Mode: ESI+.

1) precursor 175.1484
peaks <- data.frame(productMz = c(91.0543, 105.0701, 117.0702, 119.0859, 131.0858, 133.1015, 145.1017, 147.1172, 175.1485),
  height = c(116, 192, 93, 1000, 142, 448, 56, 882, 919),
  ion = c("C7H7+ loss of C6H12", "C8H9+ loss of C5H10", "C9H9+ loss of C4H10", "C9H11+ loss of C4H8", "C10H11+ loss of C3H8", "C10H13+ loss of C3H6", "C11H13+ loss of C2H6", "C11H15+ loss of C2H4", "precursor"))
-> Ion formula C13H19+; adduct and structure open. Estimated probability 1.00. Retention time: 1078 s.

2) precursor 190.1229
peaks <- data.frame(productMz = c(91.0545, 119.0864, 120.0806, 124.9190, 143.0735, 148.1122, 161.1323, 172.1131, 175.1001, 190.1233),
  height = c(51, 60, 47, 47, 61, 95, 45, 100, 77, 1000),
  ion = c("C7H7+ loss of C5H9NO", "C9H11+ loss of C3H5NO", "C8H10N+ loss of C4H6O", NA, "C10H9N+•", "C10H14N+ loss of C2H2O", NA, "C12H14N+ loss of H2O", "C11H13NO+•", "precursor"))
-> Ion formula C12H16NO+; adduct and structure open. Estimated probability 0.99. Retention time: 1081 s.

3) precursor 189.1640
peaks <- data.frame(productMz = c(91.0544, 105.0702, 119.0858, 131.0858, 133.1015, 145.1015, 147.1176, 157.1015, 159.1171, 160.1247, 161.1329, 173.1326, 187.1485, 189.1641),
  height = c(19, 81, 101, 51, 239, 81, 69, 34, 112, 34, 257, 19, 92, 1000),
  ion = c("C7H7+ loss of C7H14", "C8H9+ loss of C6H12", "C9H11+ loss of C5H10", "C10H11+ loss of C4H10", "C10H13+ loss of C4H8", "C11H13+ loss of C3H8", "C11H15+ loss of C3H6", NA, "C12H15+ loss of C2H6", "C12H16+•", "C12H17+ loss of C2H4", "C13H17+ loss of CH4", NA, "precursor"))
-> Ion formula C14H21+; adduct and structure open. Estimated probability 1.00. Retention time: 1081 s.

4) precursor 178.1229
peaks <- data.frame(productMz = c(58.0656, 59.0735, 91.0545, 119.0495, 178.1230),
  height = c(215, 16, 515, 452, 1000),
  ion = c("C3H8N+", NA, "C7H7+ loss of C4H9NO", "C8H7O+ loss of C3H9N", "precursor"))
-> Ion formula C11H16NO+; adduct and structure open. Likely class: Benzene and substituted derivatives. Estimated probability 1.00. Retention time: 1081 s.
Candidates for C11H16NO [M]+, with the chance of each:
- (3-formylphenyl)methyl-trimethylazanium, C[N+](C)(C)Cc1cccc(C=O)c1 (34%)
- (2-formylphenyl)methyl-trimethylazanium, C[N+](C)(C)Cc1ccccc1C=O (27%)
- trimethyl(phenacyl)azanium, C[N+](C)(C)CC(=O)c1ccccc1 (16%)
- (4-formylphenyl)methyl-trimethylazanium, C[N+](C)(C)Cc1ccc(C=O)cc1 (4%)
- none of these (19%)

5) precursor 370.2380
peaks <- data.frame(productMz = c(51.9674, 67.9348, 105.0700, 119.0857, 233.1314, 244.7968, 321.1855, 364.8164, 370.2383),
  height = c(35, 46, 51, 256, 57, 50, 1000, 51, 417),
  ion = c(NA, NA, "C8H9+", "C9H11+", NA, NA, "C22H25O2+ loss of CH7NO", NA, "precursor"))
-> Ion formula C23H32NO3+; adduct and structure open. Estimated probability 0.99. Retention time: 1087 s.

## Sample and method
Species: Camellia sinensis
MS platform: Thermo Q-Exactive Focus
Study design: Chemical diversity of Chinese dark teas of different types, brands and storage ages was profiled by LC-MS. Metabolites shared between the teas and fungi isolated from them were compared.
Sample metadata: material: dark tea leaves
Data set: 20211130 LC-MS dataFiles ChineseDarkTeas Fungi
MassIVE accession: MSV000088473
